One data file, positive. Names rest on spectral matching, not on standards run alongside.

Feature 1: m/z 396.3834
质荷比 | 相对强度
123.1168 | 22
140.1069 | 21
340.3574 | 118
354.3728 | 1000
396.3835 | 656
The ion is C25H50NO2+. Eluted at 1780 s.
Fragment ions: 340.3574 C22H46NO+ | 354.3728 C23H48NO+ | 396.3835 C25H50NO2+ (precursor)

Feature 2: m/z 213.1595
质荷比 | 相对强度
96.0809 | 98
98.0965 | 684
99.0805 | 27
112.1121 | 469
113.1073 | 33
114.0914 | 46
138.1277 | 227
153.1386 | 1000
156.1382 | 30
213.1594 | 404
Ion C11H21N2O2+, likely [M+H]+ of C11H20N2O2; structure open. Eluted at 1869 s.
Fragment ions: 96.0809 C6H10N+ | 98.0965 C6H12N+ | 112.1121 C7H14N+ | 114.0914 C6H12NO+ | 138.1277 C9H16N+ | 153.1386 C9H17N2+ | 213.1594 C11H21N2O2+ (precursor)

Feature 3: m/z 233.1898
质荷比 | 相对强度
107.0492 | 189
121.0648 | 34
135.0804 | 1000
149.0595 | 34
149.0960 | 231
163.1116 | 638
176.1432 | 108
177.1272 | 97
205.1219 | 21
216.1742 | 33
The ion is C16H25O+. Eluted at 1963 s.
Ranked candidates for C16H24O [M+H]+: 6-ethoxy-1,1,4,4-tetramethyl-2,3-dihydronaphthalene, CCOc1ccc2c(c1)C(C)(C)CCC2(C)C: 0.06 | 3-ethyl-5,5,8,8-tetramethyl-6,7-dihydronaphthalen-2-ol, CCc1cc2c(cc1O)C(C)(C)CCC2(C)C: 0.05 | other: 0.89
Fragment ions: 107.0492 C7H7O+ | 135.0804 C9H11O+ | 149.0960 C10H13O+ | 163.1116 C11H15O+ | 177.1272 C12H17O+

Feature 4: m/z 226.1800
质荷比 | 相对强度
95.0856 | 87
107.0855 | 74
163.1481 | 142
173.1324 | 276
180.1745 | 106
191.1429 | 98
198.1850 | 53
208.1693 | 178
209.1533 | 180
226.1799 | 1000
The ion is C13H24NO2+. Eluted at 1756 s.
Fragment ions: 95.0856 C7H11+ | 107.0855 C8H11+ | 163.1481 C12H19+ | 173.1324 C13H17+ | 180.1745 C12H22N+ | 191.1429 C13H19O+ | 198.1850 C12H24NO+ | 208.1693 C13H22NO+ | 209.1533 C13H21O2+ | 226.1799 C13H24NO2+ (precursor)

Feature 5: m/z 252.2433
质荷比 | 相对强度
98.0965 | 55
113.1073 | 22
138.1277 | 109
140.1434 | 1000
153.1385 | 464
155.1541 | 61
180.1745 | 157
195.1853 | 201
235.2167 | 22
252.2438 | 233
Ion C15H30N3+, likely [M+H]+ of C15H29N3; structure open. Eluted at 1934 s.
Fragment ions: 98.0965 C6H12N+ | 138.1277 C9H16N+ | 140.1434 C9H18N+ | 153.1385 C9H17N2+ | 155.1541 C9H19N2+ | 180.1745 C12H22N+ | 195.1853 C12H23N2+ | 252.2438 C15H30N3+ (precursor)

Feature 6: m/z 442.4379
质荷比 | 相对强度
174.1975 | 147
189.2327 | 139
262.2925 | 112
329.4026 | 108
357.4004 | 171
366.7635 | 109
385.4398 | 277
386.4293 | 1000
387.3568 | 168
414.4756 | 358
No annotation. Eluted at 1791 s.

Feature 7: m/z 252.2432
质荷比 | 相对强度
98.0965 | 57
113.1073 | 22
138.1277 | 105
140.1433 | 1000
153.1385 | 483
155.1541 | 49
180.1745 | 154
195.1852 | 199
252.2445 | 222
Ion C15H30N3+, likely [M+H]+ of C15H29N3; structure open. Eluted at 1745 s.
Fragment ions: 98.0965 C6H12N+ | 138.1277 C9H16N+ | 140.1433 C9H18N+ | 153.1385 C9H17N2+ | 155.1541 C9H19N2+ | 180.1745 C12H22N+ | 195.1852 C12H23N2+ | 252.2445 C15H30N3+ (precursor)

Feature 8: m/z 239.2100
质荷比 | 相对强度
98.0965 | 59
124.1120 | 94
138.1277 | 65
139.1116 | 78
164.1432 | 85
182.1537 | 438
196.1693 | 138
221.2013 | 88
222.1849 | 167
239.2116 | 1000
Ion C14H27N2O+, likely [M+H]+ of C14H26N2O; structure open. Eluted at 1738 s.
Fragment ions: 98.0965 C6H12N+ | 124.1120 C8H14N+ | 138.1277 C9H16N+ | 139.1116 C9H15O+ | 164.1432 C11H18N+ | 182.1537 C11H20NO+ | 196.1693 C12H22NO+ | 221.2013 C14H25N2+ | 222.1849 C14H24NO+ | 239.2116 C14H27N2O+ (precursor)

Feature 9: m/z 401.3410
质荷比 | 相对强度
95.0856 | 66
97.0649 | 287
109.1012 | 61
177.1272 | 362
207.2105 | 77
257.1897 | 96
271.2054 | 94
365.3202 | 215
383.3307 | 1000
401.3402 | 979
[M+H]+ of C27H44O2. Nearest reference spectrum 7-alpha-hydroxy-4-cholesten-3-one, C1CC(C(C)CCCC(C)C)C2(C)CCC3C(C(O)CC4=CC(=O)CCC43C)C12; the fit is partial, so an isomer is as likely. The isomer 7alpha-Hydroxy-4-cholesten-3-one (CC(C)CCCC(C)C1CCC2C3C(O)C=C4CC(=O)CCC4(C)C3CCC12C) fits about as well. Compound class: Lipids and lipid-like molecules > Steroids and steroid derivatives. Eluted at 1935 s.
Fragment ions: 95.0856 C7H11+ | 97.0649 C6H9O+ | 109.1012 C8H13+ | 177.1272 C12H17O+ | 207.2105 C15H27+ | 257.1897 C18H25O+ | 271.2054 C19H27O+ | 365.3202 C27H41+ | 383.3307 C27H43O+ | 401.3402 C27H45O2+ (precursor)

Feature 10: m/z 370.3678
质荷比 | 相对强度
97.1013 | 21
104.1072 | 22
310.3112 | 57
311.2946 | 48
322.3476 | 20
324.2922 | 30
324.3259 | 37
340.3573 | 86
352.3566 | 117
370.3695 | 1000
Tentative composition C23H48NO2+. Eluted at 1877 s.
Fragment ions: 97.1013 C7H13+ | 104.1072 C5H14NO+ | 310.3112 C20H40NO+ | 311.2946 C20H39O2+ | 322.3476 C22H44N+ | 324.3259 C21H42NO+ | 340.3573 C22H46NO+ | 352.3566 C23H46NO+ | 370.3695 C23H48NO2+ (precursor)

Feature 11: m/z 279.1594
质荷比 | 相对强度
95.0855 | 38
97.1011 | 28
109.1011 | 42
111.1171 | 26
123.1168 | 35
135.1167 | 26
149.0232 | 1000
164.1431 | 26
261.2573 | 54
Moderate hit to Dibutyl phthalate, CCCCOC(=O)c1ccccc1C(=O)OCCCC; C16H22O4 as [M+H]+. The formula is firmer than the structure. Belongs to Benzene and substituted derivatives. Eluted at 1844 s.
Fragment ions: 95.0855 C7H11+ | 109.1011 C8H13+ | 123.1168 C9H15+ | 135.1167 C10H15+ | 149.0232 C8H5O3+

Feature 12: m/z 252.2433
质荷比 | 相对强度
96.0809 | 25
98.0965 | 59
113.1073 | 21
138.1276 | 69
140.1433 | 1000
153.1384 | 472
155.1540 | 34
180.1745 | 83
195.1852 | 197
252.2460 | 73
Ion C15H30N3+, likely [M+H]+ of C15H29N3; structure open. Eluted at 2000 s.
Fragment ions: 98.0965 C6H12N+ | 138.1276 C9H16N+ | 140.1433 C9H18N+ | 153.1384 C9H17N2+ | 180.1745 C12H22N+ | 195.1852 C12H23N2+ | 252.2460 C15H30N3+ (precursor)

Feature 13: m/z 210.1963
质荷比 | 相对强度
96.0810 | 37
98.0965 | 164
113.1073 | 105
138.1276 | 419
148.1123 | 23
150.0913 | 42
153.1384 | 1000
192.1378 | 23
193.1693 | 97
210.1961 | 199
Ion C12H24N3+, likely [M+H]+ of C12H23N3; structure open. Eluted at 1885 s.
Fragment ions: 98.0965 C6H12N+ | 113.1073 C6H13N2+ | 138.1276 C9H16N+ | 153.1384 C9H17N2+ | 193.1693 C12H21N2+ | 210.1961 C12H24N3+ (precursor)

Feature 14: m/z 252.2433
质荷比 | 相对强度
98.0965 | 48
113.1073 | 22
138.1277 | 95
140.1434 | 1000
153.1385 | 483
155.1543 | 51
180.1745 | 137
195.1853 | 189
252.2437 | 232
Ion C15H30N3+, likely [M+H]+ of C15H29N3; structure open. Eluted at 1873 s.
Fragment ions: 98.0965 C6H12N+ | 138.1277 C9H16N+ | 140.1434 C9H18N+ | 153.1385 C9H17N2+ | 155.1543 C9H19N2+ | 180.1745 C12H22N+ | 195.1853 C12H23N2+ | 252.2437 C15H30N3+ (precursor)

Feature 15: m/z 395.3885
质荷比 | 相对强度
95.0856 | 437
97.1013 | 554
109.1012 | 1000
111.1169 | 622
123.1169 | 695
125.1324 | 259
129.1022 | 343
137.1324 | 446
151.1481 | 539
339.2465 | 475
Formula only (level 4): C26H50O2, [M+H]+. Eluted at 1905 s.
Fragment ions: 95.0856 C7H11+ | 97.1013 C7H13+ | 109.1012 C8H13+ | 111.1169 C8H15+ | 123.1169 C9H15+ | 125.1324 C9H17+ | 137.1324 C10H17+ | 151.1481 C11H19+

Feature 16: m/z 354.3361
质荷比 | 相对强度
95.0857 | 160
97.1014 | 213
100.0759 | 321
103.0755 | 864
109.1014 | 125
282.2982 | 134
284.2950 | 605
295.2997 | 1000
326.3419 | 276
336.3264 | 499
The ion is C22H44NO2+. Eluted at 1839 s.
Fragment ions: 95.0857 C7H11+ | 97.1014 C7H13+ | 100.0759 C5H10NO+ | 103.0755 C5H11O2+ | 109.1014 C8H13+ | 284.2950 C18H38NO+ | 295.2997 C20H39O+ | 326.3419 C21H44NO+ | 336.3264 C22H42NO+

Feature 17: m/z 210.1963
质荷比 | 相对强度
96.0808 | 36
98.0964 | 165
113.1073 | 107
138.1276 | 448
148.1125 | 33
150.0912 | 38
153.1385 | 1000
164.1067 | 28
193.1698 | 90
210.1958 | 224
Ion C12H24N3+, likely [M+H]+ of C12H23N3; structure open. Eluted at 1822 s.
Fragment ions: 98.0964 C6H12N+ | 113.1073 C6H13N2+ | 138.1276 C9H16N+ | 153.1385 C9H17N2+ | 193.1698 C12H21N2+ | 210.1958 C12H24N3+ (precursor)

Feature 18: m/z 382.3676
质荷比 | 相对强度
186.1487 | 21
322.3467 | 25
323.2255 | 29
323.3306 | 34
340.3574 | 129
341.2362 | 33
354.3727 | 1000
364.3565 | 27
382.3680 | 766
The ion is C24H48NO2+. Eluted at 2002 s.
Fragment ions: 340.3574 C22H46NO+ | 354.3727 C23H48NO+ | 382.3680 C24H48NO2+ (precursor)

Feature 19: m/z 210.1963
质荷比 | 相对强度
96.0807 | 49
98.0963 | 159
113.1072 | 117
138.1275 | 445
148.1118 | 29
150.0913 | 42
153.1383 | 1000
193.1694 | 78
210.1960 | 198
Ion C12H24N3+, likely [M+H]+ of C12H23N3; structure open. Eluted at 1949 s.
Fragment ions: 96.0807 C6H10N+ | 98.0963 C6H12N+ | 113.1072 C6H13N2+ | 138.1275 C9H16N+ | 153.1383 C9H17N2+ | 193.1694 C12H21N2+ | 210.1960 C12H24N3+ (precursor)

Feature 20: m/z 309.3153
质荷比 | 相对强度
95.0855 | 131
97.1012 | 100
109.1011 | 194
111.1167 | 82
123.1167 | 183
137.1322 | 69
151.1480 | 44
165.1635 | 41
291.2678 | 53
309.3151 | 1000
The ion is C21H41O+. Eluted at 1780 s.
Fragment ions: 95.0855 C7H11+ | 97.1012 C7H13+ | 109.1011 C8H13+ | 111.1167 C8H15+ | 123.1167 C9H15+ | 137.1322 C10H17+ | 151.1480 C11H19+ | 165.1635 C12H21+ | 309.3151 C21H41O+ (precursor)

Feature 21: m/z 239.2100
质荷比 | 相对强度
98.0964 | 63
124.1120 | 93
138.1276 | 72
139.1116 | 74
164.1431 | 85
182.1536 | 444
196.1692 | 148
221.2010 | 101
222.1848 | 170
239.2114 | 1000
The ion is C14H27N2O+. Eluted at 1952 s.
Fragment ions: 98.0964 C6H12N+ | 124.1120 C8H14N+ | 138.1276 C9H16N+ | 139.1116 C9H15O+ | 164.1431 C11H18N+ | 182.1536 C11H20NO+ | 196.1692 C12H22NO+ | 221.2010 C14H25N2+ | 222.1848 C14H24NO+ | 239.2114 C14H27N2O+ (precursor)

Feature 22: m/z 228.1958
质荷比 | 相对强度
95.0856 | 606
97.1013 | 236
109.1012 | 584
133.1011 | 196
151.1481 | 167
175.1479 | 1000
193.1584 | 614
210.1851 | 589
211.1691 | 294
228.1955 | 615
The ion is C13H26NO2+. Class: Fatty Acyls. Eluted at 1752 s.
Fragment ions: 95.0856 C7H11+ | 97.1013 C7H13+ | 109.1012 C8H13+ | 133.1011 C10H13+ | 151.1481 C11H19+ | 175.1479 C13H19+ | 193.1584 C13H21O+ | 210.1851 C13H24NO+ | 211.1691 C13H23O2+ | 228.1955 C13H26NO2+ (precursor)

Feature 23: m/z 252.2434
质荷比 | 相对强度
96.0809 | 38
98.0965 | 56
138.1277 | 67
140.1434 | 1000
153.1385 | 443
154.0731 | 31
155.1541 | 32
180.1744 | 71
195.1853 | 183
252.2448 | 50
Ion C15H30N3+, likely [M+H]+ of C15H29N3; structure open. Eluted at 1811 s.
Fragment ions: 98.0965 C6H12N+ | 138.1277 C9H16N+ | 140.1434 C9H18N+ | 153.1385 C9H17N2+ | 180.1744 C12H22N+ | 195.1853 C12H23N2+ | 252.2448 C15H30N3+ (precursor)

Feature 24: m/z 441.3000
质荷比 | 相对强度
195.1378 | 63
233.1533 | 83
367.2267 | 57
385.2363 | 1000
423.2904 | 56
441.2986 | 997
The ion is best explained as C28H41O4+. Eluted at 1727 s.
Fragment ions: 195.1378 C12H19O2+ | 233.1533 C15H21O2+ | 367.2267 C24H31O3+ | 385.2363 C24H33O4+ | 423.2904 C28H39O3+ | 441.2986 C28H41O4+ (precursor)

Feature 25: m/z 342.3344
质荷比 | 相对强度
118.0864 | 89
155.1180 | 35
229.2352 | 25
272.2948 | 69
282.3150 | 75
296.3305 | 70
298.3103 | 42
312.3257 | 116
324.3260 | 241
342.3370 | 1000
Tentative composition C21H44NO2+. Eluted at 1918 s.
Fragment ions: 118.0864 C5H12NO2+ | 272.2948 C17H38NO+ | 282.3150 C19H40N+ | 296.3305 C20H42N+ | 298.3103 C19H40NO+ | 312.3257 C20H42NO+ | 324.3260 C21H42NO+ | 342.3370 C21H44NO2+ (precursor)

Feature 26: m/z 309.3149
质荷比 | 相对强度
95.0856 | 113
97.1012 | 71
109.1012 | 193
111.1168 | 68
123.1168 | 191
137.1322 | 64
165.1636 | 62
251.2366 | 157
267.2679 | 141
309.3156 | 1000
Tentative composition C21H41O+. Eluted at 1849 s.
Fragment ions: 95.0856 C7H11+ | 97.1012 C7H13+ | 109.1012 C8H13+ | 111.1168 C8H15+ | 123.1168 C9H15+ | 137.1322 C10H17+ | 165.1636 C12H21+ | 251.2366 C17H31O+ | 267.2679 C18H35O+ | 309.3156 C21H41O+ (precursor)

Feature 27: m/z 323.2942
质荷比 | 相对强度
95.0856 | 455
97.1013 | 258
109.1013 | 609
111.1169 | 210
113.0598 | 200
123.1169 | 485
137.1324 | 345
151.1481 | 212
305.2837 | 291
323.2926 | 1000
Ion C21H39O2+, likely [M+H]+ of C21H38O2; structure open. Eluted at 1824 s.
Ranked candidates for C21H38O2 [M+H]+: 3-Hexadecyl-5-methylfuran-2(5H)-one, CCCCCCCCCCCCCCCCC1=CC(C)OC1=O: 0.16 | other: 0.84
Fragment ions: 95.0856 C7H11+ | 97.1013 C7H13+ | 109.1013 C8H13+ | 111.1169 C8H15+ | 113.0598 C6H9O2+ | 123.1169 C9H15+ | 137.1324 C10H17+ | 151.1481 C11H19+ | 305.2837 C21H37O+ | 323.2926 C21H39O2+ (precursor)

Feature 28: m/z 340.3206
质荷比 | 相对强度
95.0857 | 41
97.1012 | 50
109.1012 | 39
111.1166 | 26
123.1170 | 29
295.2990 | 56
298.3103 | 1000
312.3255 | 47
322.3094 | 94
The ion is C21H42NO2+. Eluted at 1730 s.
Fragment ions: 95.0857 C7H11+ | 97.1012 C7H13+ | 295.2990 C20H39O+ | 298.3103 C19H40NO+ | 312.3255 C20H42NO+ | 322.3094 C21H40NO+

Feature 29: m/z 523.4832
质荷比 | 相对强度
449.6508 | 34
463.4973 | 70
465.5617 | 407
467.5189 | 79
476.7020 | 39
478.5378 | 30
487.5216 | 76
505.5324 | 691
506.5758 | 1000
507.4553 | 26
Unassigned. Eluted at 1944 s.

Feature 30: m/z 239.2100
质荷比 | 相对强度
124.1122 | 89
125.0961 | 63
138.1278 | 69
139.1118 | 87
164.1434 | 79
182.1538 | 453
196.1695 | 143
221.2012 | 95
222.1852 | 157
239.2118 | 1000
The ion is C14H27N2O+. Eluted at 1863 s.
Fragment ions: 124.1122 C8H14N+ | 125.0961 C8H13O+ | 138.1278 C9H16N+ | 139.1118 C9H15O+ | 164.1434 C11H18N+ | 182.1538 C11H20NO+ | 196.1695 C12H22NO+ | 221.2012 C14H25N2+ | 222.1852 C14H24NO+ | 239.2118 C14H27N2O+ (precursor)

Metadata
Source: Homo sapiens
Acquired on: LTQ Orbitrap Velos
Preparation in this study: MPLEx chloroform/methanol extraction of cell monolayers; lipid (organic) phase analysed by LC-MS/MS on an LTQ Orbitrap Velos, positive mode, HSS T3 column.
Study design: Lipidomics of primary human airway epithelial cells infected with icMERS-CoV or mock-infected, sampled over a 0-48 h time course. The study asks how the host lipid profile changes during coronavirus infection.
Time: 24 h
Treatment: icMERS-CoV infection
Method: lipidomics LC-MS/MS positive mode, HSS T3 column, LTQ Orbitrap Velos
Material: primary human airway epithelial cells
Dataset: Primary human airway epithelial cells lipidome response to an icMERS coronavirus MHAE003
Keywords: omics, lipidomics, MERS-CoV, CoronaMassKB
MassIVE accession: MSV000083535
